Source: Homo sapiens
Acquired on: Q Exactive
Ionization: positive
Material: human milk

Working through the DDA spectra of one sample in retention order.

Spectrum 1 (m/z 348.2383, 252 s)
(313.2010 15%) = C17H29O5+ loss of H2O + NH3
(190.1155 10%)
(189.1122 100%) = C9H17O4+ loss of C8H17NO2
(171.1016 50%) = C9H15O3+ loss of C8H19NO3
(153.0911 7%) = C9H13O2+ loss of C8H21NO4
(143.1067 15%) = C8H15O2+
(125.0961 71%) = C8H13O+
(107.0856 10%) = C8H11+
(97.1012 41%) = C7H13+
(83.0857 10%) = C6H11+
Result: C17H34NO6+; most likely C17H30O6 as [M+NH4]+. No structure assigned. Likely class: Fatty Acyls. Confidence 0.98.

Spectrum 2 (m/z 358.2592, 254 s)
(341.2523 15%)
(340.2486 48%) = C19H34NO4+ loss of H2O
(199.1521 12%)
(198.1489 100%) = C11H20NO2+ loss of C8H16O3
(188.1645 35%) = C10H22NO2+ loss of C9H14O3
(170.1541 34%) = C10H20NO+ loss of C9H16O4
(153.0911 15%) = C9H13O2+
(137.0963 15%) = C9H13O+
(135.0807 12%) = C9H11O+
(72.0447 13%) = C3H6NO+
Result: Formula only (level 4): C19H35NO5, [M+H]+.

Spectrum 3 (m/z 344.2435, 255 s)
(309.2062 41%) = C18H29O4+ loss of H2O + NH3
(292.1992 23%)
(291.1955 100%) = C18H27O3+ loss of 2 H2O + NH3
(273.1850 77%) = C18H25O2+ loss of H9NO3
(263.2006 38%) = C17H27O2+ loss of CH7NO3
(255.1741 17%) = C18H23O+ loss of H11NO4
(135.1168 21%) = C10H15+
(121.1012 33%) = C9H13+
(95.0856 14%) = C7H11+
(81.0701 16%) = C6H9+
Result: C18H34NO5+; most likely C18H30O5 as [M+NH4]+. No structure assigned. Confidence 0.99.

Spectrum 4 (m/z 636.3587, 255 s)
(245.1384 16%) = C12H21O5+
(228.1312 17%)
(227.1279 100%) = C12H19O4+
(213.1120 21%) = C11H17O4+
(189.1122 44%) = C9H17O4+
(171.1016 27%) = C9H15O3+
(125.0961 56%) = C8H13O+
(97.1012 40%) = C7H13+
(95.0856 20%) = C7H11+
(83.0857 20%) = C6H11+
Result: C30H54NO13+; most likely C30H50O13 as [M+NH4]+. No structure assigned. Confidence 0.96.

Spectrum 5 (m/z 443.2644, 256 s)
(443.2643 49%) = precursor
(255.1591 47%) = C14H23O4+ loss of C9H16O4
(227.1281 53%) = C12H19O4+
(217.1434 59%) = C11H21O4+
(189.1121 55%) = C9H17O4+
(153.1274 57%) = C10H17O+
(135.1168 100%) = C10H15+
(125.0962 100%) = C8H13O+
(107.0856 51%) = C8H11+
(97.1013 93%) = C7H13+
Result: Composition C23H39O8+; not identified further. Possibly formed in the source. Confidence 0.93.

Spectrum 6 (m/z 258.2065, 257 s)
(227.1837 15%)
(226.1803 100%) = C13H24NO2+ loss of CH4O
(198.1854 10%) = C12H24NO+ loss of C2H4O2
(181.1587 13%) = C12H21O+ loss of C2H7NO2
(180.1748 29%) = C12H22N+ loss of C2H6O3
(173.1324 11%) = C13H17+ loss of CH11NO3
(163.1483 23%) = C12H19+ loss of C2H9NO3
(121.1011 10%) = C9H13+ loss of C5H15NO3
(95.0856 26%) = C7H11+ loss of C7H17NO3
(83.0857 11%) = C6H11+ loss of C8H17NO3
Result: C14H28NO3+; most likely C14H27NO3 as [M+H]+. No structure assigned. Likely class: Fatty Acyls. Confidence 0.95.
Chance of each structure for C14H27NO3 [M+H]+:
COC(=O)CCCCCCCCCCCC(N)=O (in silico) (0.09)
14-amino-14-oxotetradecanoic acid, NC(=O)CCCCCCCCCCCCC(=O)O (in silico) (0.03)
other (0.88)

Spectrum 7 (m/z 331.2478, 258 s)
(295.2270 54%) = C18H31O3+ loss of 2 H2O
(189.1121 74%) = C9H17O4+ loss of C9H18O
(164.0706 82%)
(125.0962 100%) = C8H13O+
(121.1012 44%) = C9H13+
(113.0961 42%) = C7H13O+
(97.1012 86%) = C7H13+
(95.0856 57%) = C7H11+
(81.0701 58%) = C6H9+
(67.0546 43%) = C5H7+
Result: C18H35O5+; most likely C18H34O5 as [M+H]+. No structure assigned. Confidence 0.94.

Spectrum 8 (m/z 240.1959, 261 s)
(240.1959 100%) = precursor
(222.1856 2%) = C14H24NO+ loss of H2O
(209.0599 2%)
(198.2216 1%)
(123.1168 1%) = C9H15+ loss of C5H11NO2
(112.0757 2%) = C6H10NO+ loss of C8H16O
(100.1120 2%) = C6H14N+ loss of C8H12O2
(100.0757 22%) = C5H10NO+ loss of C9H16O
(84.0809 1%) = C5H10N+ loss of C9H16O2
(81.0701 2%) = C6H9+ loss of C8H17NO2
Result: Composition C14H26NO2+; not identified further. Confidence 0.99.

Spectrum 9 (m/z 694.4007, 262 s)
(245.1387 53%) = C12H21O5+
(228.1314 16%)
(227.1279 100%) = C12H19O4+
(189.1122 45%) = C9H17O4+
(171.1015 28%) = C9H15O3+
(153.0910 18%) = C9H13O2+
(125.0962 93%) = C8H13O+
(107.0857 21%) = C8H11+
(97.1013 68%) = C7H13+
(83.0857 20%) = C6H11+
Result: C33H60NO14+; most likely C33H56O14 as [M+NH4]+. No structure assigned. Confidence 0.92.

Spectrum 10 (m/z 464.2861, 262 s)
(430.2521 27%)
(429.2491 41%) = C22H37O8+ loss of H2O + NH3
(259.1544 63%) = C13H23O5+
(245.1386 100%) = C12H21O5+
(227.1279 92%) = C12H19O4+
(203.1278 27%) = C10H19O4+
(189.1121 37%) = C9H17O4+
(171.1017 33%) = C9H15O3+
(125.0962 86%) = C8H13O+
(97.1013 57%) = C7H13+
Result: C22H42NO9+; most likely C22H38O9 as [M+NH4]+. No structure assigned. Confidence 0.97.
Chance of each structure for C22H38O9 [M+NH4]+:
COC(=O)CCCCCCCC(=O)OCC(O)COC(=O)CCCCCCCC(=O)O (in silico) (0.05)
COC(=O)CCCCCCCC(=O)OC(CO)COC(=O)CCCCCCCC(=O)O (in silico) (0.04)
COC(=O)CCCCCCCC(=O)OCC(CO)OC(=O)CCCCCCCC(=O)O (in silico) (0.04)
other (0.87)

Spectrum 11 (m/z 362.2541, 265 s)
(203.1277 6%) = C10H19O4+ loss of C8H17NO2
(190.1156 10%)
(189.1122 100%) = C9H17O4+ loss of C9H19NO2
(172.1049 7%)
(171.1016 51%) = C9H15O3+ loss of C9H21NO3
(157.1224 18%) = C9H17O2+
(139.1118 29%) = C9H15O+
(125.0962 26%) = C8H13O+
(97.1013 16%) = C7H13+
(81.0701 8%) = C6H9+
Result: C18H36NO6+; most likely C18H32O6 as [M+NH4]+. No structure assigned. Likely class: Fatty Acyls. Confidence 0.98.

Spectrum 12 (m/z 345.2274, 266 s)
(265.2161 26%) = C17H29O2+ loss of CH4O4
(203.1278 53%) = C10H19O4+ loss of C8H14O2
(189.1121 100%) = C9H17O4+ loss of C9H16O2
(171.1016 43%) = C9H15O3+ loss of C9H18O3
(164.0707 28%)
(150.0549 19%)
(139.1118 48%) = C9H15O+
(125.0961 46%) = C8H13O+
(97.1013 33%) = C7H13+
(95.0856 17%) = C7H11+
Result: C18H33O6+; most likely C18H32O6 as [M+H]+. No structure assigned. Confidence 0.94.
Chance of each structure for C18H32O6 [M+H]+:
O=C(O)CCCCCCCCOC(=O)CCCCCCCC(=O)O (in silico) (0.10)
CCCCCCC(CC(=O)O)OC(=O)CCCCCCCC(=O)O (in silico) (0.03)
other (0.87)
